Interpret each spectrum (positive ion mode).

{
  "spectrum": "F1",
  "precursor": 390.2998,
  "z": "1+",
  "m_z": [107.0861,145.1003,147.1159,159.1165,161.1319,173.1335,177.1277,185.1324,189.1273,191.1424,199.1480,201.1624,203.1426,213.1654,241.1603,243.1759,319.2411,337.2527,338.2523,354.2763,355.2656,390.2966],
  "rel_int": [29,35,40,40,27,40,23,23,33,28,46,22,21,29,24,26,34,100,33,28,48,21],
  "ion": ["C8H11+","C11H13+","C11H15+","C12H15+","C12H17+","C13H17+","C12H17O+","C14H17+","C13H17O+","C13H19O+","C15H19+","","C14H19O+","","","","C24H31+ (H9NO3 lost)","C24H33O+ (2 H2O + NH3 lost)","","","","C24H40NO3+ precursor"]
}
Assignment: Ion formula C24H40NO3+; adduct and structure open. Estimated probability 0.99. Eluted at 4.8 min.

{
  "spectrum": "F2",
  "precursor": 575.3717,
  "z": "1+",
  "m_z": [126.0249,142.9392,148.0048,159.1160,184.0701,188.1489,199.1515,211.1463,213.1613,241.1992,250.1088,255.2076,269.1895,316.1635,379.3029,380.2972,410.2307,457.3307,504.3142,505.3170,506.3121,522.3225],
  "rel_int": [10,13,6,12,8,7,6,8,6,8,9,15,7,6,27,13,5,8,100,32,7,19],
  "ion": ["","","","C12H15+","","","C12H23S+","","","C15H29S+","","C14H27N2O2+","C19H25O+","","C24H43OS+","C23H42NOS+","","","C29H46NO4S+ (H9NO3 lost)","","",""]
}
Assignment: Ion C29H55N2O7S+, likely [M+NH4]+ of C29H51NO7S; structure open. Estimated probability 0.93. Eluted at 4.8 min.
Structure candidates for C29H51NO7S [M+NH4]+, most likely first: CC(CCCC(C)C1CCC2C3C(O)CC4CC(O)CCC4(C)C3CC(O)C12C)C(=O)NCCS(=O)(=O)O: 0.47; none of these: 0.53

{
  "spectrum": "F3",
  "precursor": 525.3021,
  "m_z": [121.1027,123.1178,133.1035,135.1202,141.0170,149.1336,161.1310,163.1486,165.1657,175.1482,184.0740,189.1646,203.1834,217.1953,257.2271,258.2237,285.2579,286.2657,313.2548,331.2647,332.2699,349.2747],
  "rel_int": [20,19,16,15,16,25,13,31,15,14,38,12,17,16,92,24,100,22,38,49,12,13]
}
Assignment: No confident match or formula. Eluted at 5.0 min.

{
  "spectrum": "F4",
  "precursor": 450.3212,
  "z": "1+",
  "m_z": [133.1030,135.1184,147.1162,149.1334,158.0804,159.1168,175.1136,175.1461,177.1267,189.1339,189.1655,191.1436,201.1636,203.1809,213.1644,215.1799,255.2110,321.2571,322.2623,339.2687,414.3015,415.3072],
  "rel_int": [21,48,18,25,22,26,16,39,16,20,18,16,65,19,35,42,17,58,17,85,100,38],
  "ion": ["","","C11H15+","C11H17+","C7H12NO3+","C12H15+","","","C12H17O+","","","C13H19O+","C15H21+","","C16H21+","C16H23+","","C24H33+","","C24H35O+","C26H40NO3+ (2 H2O lost)",""]
}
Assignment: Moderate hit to Glycoursodeoxycholic acid, CC(CCC(=O)NCC(=O)O)C1CCC2C3C(O)CC4CC(O)CCC4(C)C3CCC12C; C26H43NO5 as [M+H]+. The formula is firmer than the structure. Could also be glycodeoxycholic acid (CC(CCC(=O)NCC(=O)O)C1CCC2C3CCC4CC(O)CCC4(C)C3CC(O)C12C). Eluted at 5.0 min.

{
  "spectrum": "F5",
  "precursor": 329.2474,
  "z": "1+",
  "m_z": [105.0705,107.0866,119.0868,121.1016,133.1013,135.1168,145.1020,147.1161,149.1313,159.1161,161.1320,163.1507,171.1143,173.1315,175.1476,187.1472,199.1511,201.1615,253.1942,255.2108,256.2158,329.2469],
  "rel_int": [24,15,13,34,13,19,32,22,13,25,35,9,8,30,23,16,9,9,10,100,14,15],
  "ion": ["C8H9+","","","C9H13+","C10H13+","C10H15+","C11H13+","C11H15+","","C12H15+","C12H17+","","","","C13H19+","C14H19+","","","C19H25+ (C3H8O2 lost)","C19H27+ (C3H6O2 lost)","","C22H33O2+ precursor"]
}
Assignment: Ion formula C22H33O2+; adduct and structure open. Likely class: Steroids and steroid derivatives. Estimated probability 1.00. Eluted at 5.0 min.

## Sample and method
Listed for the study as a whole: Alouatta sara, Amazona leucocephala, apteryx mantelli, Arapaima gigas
Acquired on: maXis
Sample metadata: extract: methanol, 6x diluted; method: Kinetex Polar C18, qTOF maXis, positive mode
Data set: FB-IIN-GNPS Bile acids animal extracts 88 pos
Keywords: bile acids, animal extract
